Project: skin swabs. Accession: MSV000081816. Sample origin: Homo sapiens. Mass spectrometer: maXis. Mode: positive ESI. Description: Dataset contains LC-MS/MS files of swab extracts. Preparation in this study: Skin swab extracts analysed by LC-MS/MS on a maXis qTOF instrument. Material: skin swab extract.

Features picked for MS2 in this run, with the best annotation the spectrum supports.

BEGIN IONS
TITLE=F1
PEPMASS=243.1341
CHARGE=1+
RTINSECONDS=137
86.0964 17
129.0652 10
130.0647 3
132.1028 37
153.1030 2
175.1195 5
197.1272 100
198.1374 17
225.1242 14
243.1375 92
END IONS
Putatively PyroglutamylIsoleucine (C11H18N2O4, [M+H]+): CCC(C)C(NC(=O)C1CCC(=O)N1)C(=O)O Regioisomers cannot be ruled out by MS2. (Organic acids and derivatives > Carboxylic acids and derivatives).
Assigned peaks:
- m/z 86.0964 C5H12N+ loss of C6H7NO4
- m/z 129.0652 C5H9N2O2+ loss of C6H10O2
- m/z 132.1028 C6H14NO2+ loss of C5H5NO2
- m/z 197.1272 C10H17N2O2+ loss of CH2O2
- m/z 225.1242 C11H17N2O3+ loss of H2O

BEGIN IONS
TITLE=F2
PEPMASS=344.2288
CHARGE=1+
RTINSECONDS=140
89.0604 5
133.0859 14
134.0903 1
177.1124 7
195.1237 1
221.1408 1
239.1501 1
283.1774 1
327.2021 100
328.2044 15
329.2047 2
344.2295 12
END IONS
C14H30O8, seen as [M+NH4]+; assigned to heptaethylene glycol, OCCOCCOCCOCCOCCOCCOCCO. Class: Organooxygen compounds. (p = 0.97).
Chance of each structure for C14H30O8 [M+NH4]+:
- 97% heptaethylene glycol, OCCOCCOCCOCCOCCOCCOCCO
- 3% something else
Assigned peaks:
- m/z 89.0604 C4H9O2+ (piece *CCOCCO)
- m/z 133.0859 C6H13O3+ (piece *CCOCCOCCO)
- m/z 177.1124 C8H17O4+ (piece *CCOCCOCCOCCO)
- m/z 327.2021 C14H31O8+ loss of NH3
- m/z 344.2295 precursor

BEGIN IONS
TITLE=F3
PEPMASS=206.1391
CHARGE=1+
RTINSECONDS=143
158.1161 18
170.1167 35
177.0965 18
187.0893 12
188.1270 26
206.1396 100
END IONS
Ion C9H20NO4+, likely [M+H]+ of C9H19NO4; structure open. (p = 0.91).
Chance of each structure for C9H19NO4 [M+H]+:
- 42% 6-(2,3-dihydroxypropylamino)hexanoic acid, O=C(O)CCCCCNCC(O)CO
- 4% Dexpanthenol, CC(C)(CO)C(O)C(=O)NCCCO
- 54% something else
Assigned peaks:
- m/z 158.1161 C8H16NO2+ loss of CH4O2
- m/z 170.1167 C9H16NO2+ loss of 2 H2O
- m/z 188.1270 C9H18NO3+ loss of H2O
- m/z 206.1396 precursor

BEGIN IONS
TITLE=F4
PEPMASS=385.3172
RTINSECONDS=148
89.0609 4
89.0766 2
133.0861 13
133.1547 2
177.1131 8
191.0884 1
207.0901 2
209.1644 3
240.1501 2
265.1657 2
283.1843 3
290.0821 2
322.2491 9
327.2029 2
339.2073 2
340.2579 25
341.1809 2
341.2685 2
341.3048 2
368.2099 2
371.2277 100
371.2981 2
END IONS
No confident match or formula.

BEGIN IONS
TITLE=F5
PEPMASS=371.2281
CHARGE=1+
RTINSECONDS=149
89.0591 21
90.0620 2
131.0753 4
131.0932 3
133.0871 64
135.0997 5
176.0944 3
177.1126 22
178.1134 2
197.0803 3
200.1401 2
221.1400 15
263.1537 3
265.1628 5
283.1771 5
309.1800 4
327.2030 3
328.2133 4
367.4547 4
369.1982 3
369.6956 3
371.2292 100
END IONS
Composition C16H35O9+; not identified further. Class: Organooxygen compounds. (p = 1.00).
Assigned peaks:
- m/z 89.0591 C4H9O2+
- m/z 133.0871 C6H13O3+
- m/z 135.0997 C6H15O3+
- m/z 177.1126 C8H17O4+ loss of C8H18O5
- m/z 197.0803 C10H13O4+ loss of C6H22O5
- m/z 221.1400 C10H21O5+ loss of C6H14O4
- m/z 265.1628 C12H25O6+ loss of C4H10O3
- m/z 283.1771 C12H27O7+ loss of C4H8O2
- m/z 327.2030 C14H31O8+ loss of C2H4O
- m/z 371.2292 precursor

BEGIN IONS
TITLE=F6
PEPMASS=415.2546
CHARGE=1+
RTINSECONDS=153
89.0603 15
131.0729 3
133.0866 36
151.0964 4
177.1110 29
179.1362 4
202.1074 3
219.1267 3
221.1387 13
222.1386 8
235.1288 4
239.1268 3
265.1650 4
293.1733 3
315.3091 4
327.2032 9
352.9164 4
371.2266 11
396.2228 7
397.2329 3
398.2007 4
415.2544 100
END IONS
Level 3: C18H38O10 | [M+H]+ | Nonaethylene glycol or isomer | OCCOCCOCCOCCOCCOCCOCCOCCOCCO. Belongs to Organic oxygen compounds > Organooxygen compounds.
Assigned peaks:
- m/z 89.0603 C4H9O2+
- m/z 133.0866 C6H13O3+
- m/z 177.1110 C8H17O4+
- m/z 221.1387 C10H21O5+ loss of C8H18O5
- m/z 265.1650 C12H25O6+ loss of C6H14O4
- m/z 327.2032 C14H31O8+ loss of C4H8O2
- m/z 371.2266 C16H35O9+ loss of C2H4O
- m/z 415.2544 precursor

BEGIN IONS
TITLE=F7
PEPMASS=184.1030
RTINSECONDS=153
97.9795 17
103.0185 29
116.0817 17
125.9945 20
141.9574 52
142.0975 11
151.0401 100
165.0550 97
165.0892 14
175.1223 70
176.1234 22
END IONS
Not annotated.

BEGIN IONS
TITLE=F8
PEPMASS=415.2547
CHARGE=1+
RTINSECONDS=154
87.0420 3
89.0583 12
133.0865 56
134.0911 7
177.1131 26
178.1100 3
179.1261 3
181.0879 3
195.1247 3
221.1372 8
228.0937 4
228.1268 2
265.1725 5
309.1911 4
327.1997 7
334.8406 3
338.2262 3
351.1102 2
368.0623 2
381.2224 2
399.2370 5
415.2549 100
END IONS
C18H38O10, [M+H]+: Nonaethylene glycol or an isomer (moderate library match). OCCOCCOCCOCCOCCOCCOCCOCCOCCO. Compound class: Organooxygen compounds.
Assigned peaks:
- m/z 89.0583 C4H9O2+
- m/z 133.0865 C6H13O3+
- m/z 177.1131 C8H17O4+
- m/z 195.1247 C8H19O5+
- m/z 221.1372 C10H21O5+ loss of C8H18O5
- m/z 309.1911 C14H29O7+ loss of C4H10O3
- m/z 327.1997 C14H31O8+ loss of C4H8O2
- m/z 415.2549 precursor

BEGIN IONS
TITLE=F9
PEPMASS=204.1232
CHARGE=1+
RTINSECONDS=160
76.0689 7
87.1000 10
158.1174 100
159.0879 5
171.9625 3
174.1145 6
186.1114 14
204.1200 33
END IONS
Composition C9H18NO4+; not identified further. Class: Carboxylic acids and derivatives. (p = 0.92).
Assigned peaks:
- m/z 158.1174 C8H16NO2+ loss of CH2O2
- m/z 186.1114 C9H16NO3+ loss of H2O

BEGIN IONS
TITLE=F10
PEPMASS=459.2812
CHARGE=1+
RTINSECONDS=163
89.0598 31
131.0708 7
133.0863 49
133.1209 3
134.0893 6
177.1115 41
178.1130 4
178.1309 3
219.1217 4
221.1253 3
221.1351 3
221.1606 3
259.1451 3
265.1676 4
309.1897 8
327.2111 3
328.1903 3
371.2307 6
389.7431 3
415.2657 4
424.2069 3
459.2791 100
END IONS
Level 3: C20H42O11 | [M+H]+ | decaethylene glycol or isomer | OCCOCCOCCOCCOCCOCCOCCOCCOCCOCCO. Class: Organic oxygen compounds / Organooxygen compounds.
Assigned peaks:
- m/z 89.0598 C4H9O2+
- m/z 131.0708 C6H11O3+
- m/z 133.0863 C6H13O3+
- m/z 177.1115 C8H17O4+
- m/z 219.1217 C10H19O5+
- m/z 309.1897 C14H29O7+ loss of C6H14O4
- m/z 371.2307 C16H35O9+ loss of C4H8O2
- m/z 459.2791 precursor

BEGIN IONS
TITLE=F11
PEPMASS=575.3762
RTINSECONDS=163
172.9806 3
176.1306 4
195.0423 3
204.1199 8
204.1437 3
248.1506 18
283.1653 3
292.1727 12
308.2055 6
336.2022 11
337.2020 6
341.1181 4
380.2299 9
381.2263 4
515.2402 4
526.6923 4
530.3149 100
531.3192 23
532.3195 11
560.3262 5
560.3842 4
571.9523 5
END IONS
No confident match or formula.

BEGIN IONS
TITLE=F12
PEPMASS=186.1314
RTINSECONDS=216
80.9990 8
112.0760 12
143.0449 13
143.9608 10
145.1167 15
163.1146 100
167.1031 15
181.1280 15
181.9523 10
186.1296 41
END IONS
Unassigned.

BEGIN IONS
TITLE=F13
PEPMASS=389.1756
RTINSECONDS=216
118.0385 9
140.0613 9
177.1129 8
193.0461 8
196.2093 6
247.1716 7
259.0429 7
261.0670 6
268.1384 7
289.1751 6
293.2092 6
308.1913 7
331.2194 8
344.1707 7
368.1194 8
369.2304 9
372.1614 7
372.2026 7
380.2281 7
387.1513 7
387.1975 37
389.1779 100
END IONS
Unknown.

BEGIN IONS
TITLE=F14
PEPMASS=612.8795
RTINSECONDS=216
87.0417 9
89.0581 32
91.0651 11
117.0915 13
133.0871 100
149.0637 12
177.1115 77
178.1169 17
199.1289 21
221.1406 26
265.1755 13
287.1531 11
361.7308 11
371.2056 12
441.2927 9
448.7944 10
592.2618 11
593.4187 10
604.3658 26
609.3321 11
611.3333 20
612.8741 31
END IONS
Not annotated.

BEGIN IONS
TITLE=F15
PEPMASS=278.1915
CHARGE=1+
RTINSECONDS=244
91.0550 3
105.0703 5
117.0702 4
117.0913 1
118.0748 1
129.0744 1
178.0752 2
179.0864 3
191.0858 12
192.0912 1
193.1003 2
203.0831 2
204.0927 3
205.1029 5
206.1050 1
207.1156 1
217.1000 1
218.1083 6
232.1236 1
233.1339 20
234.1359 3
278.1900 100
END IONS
Composition C20H24N+; not identified further. Class: Dibenzocycloheptenes. (p = 1.00).
Assigned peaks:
- m/z 91.0550 C7H7+ loss of C13H17N
- m/z 105.0703 C8H9+ loss of C12H15N
- m/z 117.0702 C9H9+ loss of C11H15N
- m/z 179.0864 C14H11+ loss of C6H13N
- m/z 191.0858 C15H11+ loss of C5H13N
- m/z 193.1003 C15H13+ loss of C5H11N
- m/z 205.1029 C16H13+ loss of C4H11N
- m/z 207.1156 C16H15+ loss of C4H9N
- m/z 233.1339 C18H17+ loss of C2H7N
- m/z 278.1900 precursor

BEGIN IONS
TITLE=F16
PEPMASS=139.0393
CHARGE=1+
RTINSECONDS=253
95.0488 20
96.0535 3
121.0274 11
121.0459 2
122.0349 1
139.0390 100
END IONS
Composition C7H7O3+; not identified further. (p = 0.98).
Assigned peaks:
- m/z 95.0488 C6H7O+ loss of CO2
- m/z 121.0274 C7H5O2+ loss of H2O
- m/z 139.0390 precursor

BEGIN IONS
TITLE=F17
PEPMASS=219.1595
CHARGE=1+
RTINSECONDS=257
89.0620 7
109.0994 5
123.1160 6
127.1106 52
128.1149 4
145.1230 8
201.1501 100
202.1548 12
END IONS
Tentative: MG 8:0 (C11H22O4, [M+H]+). (monoacylglycerol).
Assigned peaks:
- m/z 109.0994 C8H13+ loss of C3H10O4
- m/z 127.1106 C8H15O+ loss of C3H8O3
- m/z 145.1230 C8H17O2+ loss of C3H6O2
- m/z 201.1501 C11H21O3+ loss of H2O

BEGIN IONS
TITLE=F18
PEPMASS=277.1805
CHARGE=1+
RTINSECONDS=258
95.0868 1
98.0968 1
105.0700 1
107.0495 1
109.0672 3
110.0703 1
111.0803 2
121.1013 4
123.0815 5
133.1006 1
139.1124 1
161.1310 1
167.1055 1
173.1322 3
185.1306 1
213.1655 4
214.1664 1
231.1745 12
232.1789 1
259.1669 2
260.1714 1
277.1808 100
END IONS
Composition C17H25O3+; not identified further. (p = 1.00).
Assigned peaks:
- m/z 95.0868 C7H11+ loss of C10H14O3
- m/z 105.0700 C8H9+ loss of C9H16O3
- m/z 107.0495 C7H7O+ loss of C10H18O2
- m/z 111.0803 C7H11O+ loss of C10H14O2
- m/z 121.1013 C9H13+ loss of C8H12O3
- m/z 123.0815 C8H11O+ loss of C9H14O2
- m/z 133.1006 C10H13+ loss of C7H12O3
- m/z 139.1124 C9H15O+ loss of C8H10O2
- m/z 161.1310 C12H17+ loss of C5H8O3
- m/z 167.1055 C10H15O2+ loss of C7H10O
- m/z 173.1322 C13H17+ loss of C4H8O3
- m/z 185.1306 C14H17+ loss of C3H8O3
- m/z 213.1655 C16H21+ loss of CH2O2 + H2O
- m/z 231.1745 C16H23O+ loss of CH2O2
- m/z 259.1669 C17H23O2+ loss of H2O
- m/z 277.1808 precursor

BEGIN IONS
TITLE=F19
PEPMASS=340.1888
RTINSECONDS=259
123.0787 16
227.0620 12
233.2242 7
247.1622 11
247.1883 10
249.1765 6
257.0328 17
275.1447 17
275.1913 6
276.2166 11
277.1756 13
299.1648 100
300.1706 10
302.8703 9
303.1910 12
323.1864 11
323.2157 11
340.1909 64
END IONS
Unknown.

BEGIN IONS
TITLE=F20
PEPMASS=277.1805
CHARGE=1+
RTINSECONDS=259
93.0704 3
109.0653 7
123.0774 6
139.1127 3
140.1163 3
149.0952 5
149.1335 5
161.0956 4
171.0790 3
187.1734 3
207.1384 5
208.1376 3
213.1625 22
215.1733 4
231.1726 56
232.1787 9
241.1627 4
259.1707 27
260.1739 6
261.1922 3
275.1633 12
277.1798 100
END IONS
Composition C17H25O3+; not identified further. (p = 0.96).
Assigned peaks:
- m/z 93.0704 C7H9+ loss of C10H16O3
- m/z 109.0653 C7H9O+ loss of C10H16O2
- m/z 139.1127 C9H15O+ loss of C8H10O2
- m/z 149.0952 C10H13O+ loss of C7H12O2
- m/z 149.1335 C11H17+ loss of C6H8O3
- m/z 161.0956 C11H13O+ loss of C6H12O2
- m/z 207.1384 C13H19O2+ loss of C4H6O
- m/z 213.1625 C16H21+ loss of CH2O2 + H2O
- m/z 231.1726 C16H23O+ loss of CH2O2
- m/z 259.1707 C17H23O2+ loss of H2O
- m/z 277.1798 precursor

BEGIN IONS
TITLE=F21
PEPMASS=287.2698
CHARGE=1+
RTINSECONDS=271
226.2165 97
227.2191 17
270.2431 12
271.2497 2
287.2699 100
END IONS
Ion C16H35N2O2+, likely [M+H]+ of C16H34N2O2; structure open. (p = 0.99).
Chance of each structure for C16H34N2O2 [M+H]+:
- 47% N-[2-(2-hydroxyethylamino)ethyl]dodecanamide, CCCCCCCCCCCC(=O)NCCNCCO
- 5% N-(2-aminoethyl)-N-(2-hydroxyethyl)dodecanamide, CCCCCCCCCCCC(=O)N(CCN)CCO
- 48% something else
Assigned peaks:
- m/z 226.2165 C14H28NO+ loss of C2H7NO
- m/z 270.2431 C16H32NO2+ loss of NH3
- m/z 287.2699 precursor

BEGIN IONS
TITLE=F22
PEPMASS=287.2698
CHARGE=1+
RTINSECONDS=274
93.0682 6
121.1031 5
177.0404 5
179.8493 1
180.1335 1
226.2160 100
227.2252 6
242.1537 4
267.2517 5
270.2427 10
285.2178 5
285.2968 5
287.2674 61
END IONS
Ion C16H35N2O2+, likely [M+H]+ of C16H34N2O2; structure open. (p = 0.96).
Chance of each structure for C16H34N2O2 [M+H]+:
- 47% N-[2-(2-hydroxyethylamino)ethyl]dodecanamide, CCCCCCCCCCCC(=O)NCCNCCO
- 5% N-(2-aminoethyl)-N-(2-hydroxyethyl)dodecanamide, CCCCCCCCCCCC(=O)N(CCN)CCO
- 48% something else
Assigned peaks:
- m/z 93.0682 C7H9+ loss of C9H26N2O2
- m/z 226.2160 C14H28NO+ loss of C2H7NO
- m/z 270.2427 C16H32NO2+ loss of NH3
- m/z 287.2674 precursor

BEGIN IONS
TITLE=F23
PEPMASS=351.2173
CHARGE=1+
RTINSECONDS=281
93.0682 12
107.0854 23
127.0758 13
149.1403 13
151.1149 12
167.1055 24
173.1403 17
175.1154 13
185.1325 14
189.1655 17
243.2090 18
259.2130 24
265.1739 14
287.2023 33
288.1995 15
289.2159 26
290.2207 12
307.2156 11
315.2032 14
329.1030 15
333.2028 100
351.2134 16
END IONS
Composition C20H31O5+; not identified further. (p = 0.98).
Assigned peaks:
- m/z 93.0682 C7H9+
- m/z 107.0854 C8H11+
- m/z 127.0758 C7H11O2+
- m/z 167.1055 C10H15O2+ loss of C10H16O3
- m/z 185.1325 C14H17+ loss of C6H14O5
- m/z 189.1655 C14H21+ loss of C6H10O5
- m/z 243.2090 C18H27+ loss of C2H4O5
- m/z 287.2023 C19H27O2+ loss of CH2O2 + H2O
- m/z 289.2159 C19H29O2+ loss of CH2O3
- m/z 333.2028 C20H29O4+ loss of H2O

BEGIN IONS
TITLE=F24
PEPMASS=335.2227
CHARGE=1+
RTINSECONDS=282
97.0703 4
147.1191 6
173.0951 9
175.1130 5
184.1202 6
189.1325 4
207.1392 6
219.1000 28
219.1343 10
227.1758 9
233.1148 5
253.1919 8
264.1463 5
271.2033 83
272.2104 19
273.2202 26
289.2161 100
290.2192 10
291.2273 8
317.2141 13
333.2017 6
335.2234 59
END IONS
Composition C20H31O4+; not identified further. (p = 0.97).
Assigned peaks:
- m/z 173.0951 C12H13O+ loss of C8H18O3
- m/z 175.1130 C12H15O+ loss of C8H16O3
- m/z 207.1392 C13H19O2+ loss of C7H12O2
- m/z 219.1000 C13H15O3+ loss of C7H16O
- m/z 233.1148 C14H17O3+ loss of C6H14O
- m/z 253.1919 C19H25+ loss of CH6O4
- m/z 271.2033 C19H27O+ loss of CH2O2 + H2O
- m/z 273.2202 C19H29O+ loss of CH2O3
- m/z 289.2161 C19H29O2+ loss of CH2O2
- m/z 317.2141 C20H29O3+ loss of H2O
- m/z 335.2234 precursor

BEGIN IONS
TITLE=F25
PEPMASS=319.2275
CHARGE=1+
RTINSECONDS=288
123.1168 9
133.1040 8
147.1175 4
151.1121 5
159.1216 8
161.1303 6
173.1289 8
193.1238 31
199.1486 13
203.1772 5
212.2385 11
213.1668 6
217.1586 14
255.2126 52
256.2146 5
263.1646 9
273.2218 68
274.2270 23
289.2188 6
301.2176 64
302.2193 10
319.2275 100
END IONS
Composition C20H31O3+; not identified further. (p = 1.00).
Assigned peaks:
- m/z 123.1168 C9H15+ loss of C11H16O3
- m/z 147.1175 C11H15+ loss of C9H16O3
- m/z 151.1121 C10H15O+ loss of C10H16O2
- m/z 193.1238 C12H17O2+ loss of C8H14O
- m/z 199.1486 C15H19+ loss of C5H12O3
- m/z 203.1772 C15H23+ loss of C5H8O3
- m/z 217.1586 C15H21O+ loss of C5H10O2
- m/z 255.2126 C19H27+ loss of CH2O2 + H2O
- m/z 263.1646 C16H23O3+ loss of C4H8
- m/z 273.2218 C19H29O+ loss of CH2O2
- m/z 289.2188 C19H29O2+ loss of CH2O
- m/z 301.2176 C20H29O2+ loss of H2O
- m/z 319.2275 precursor
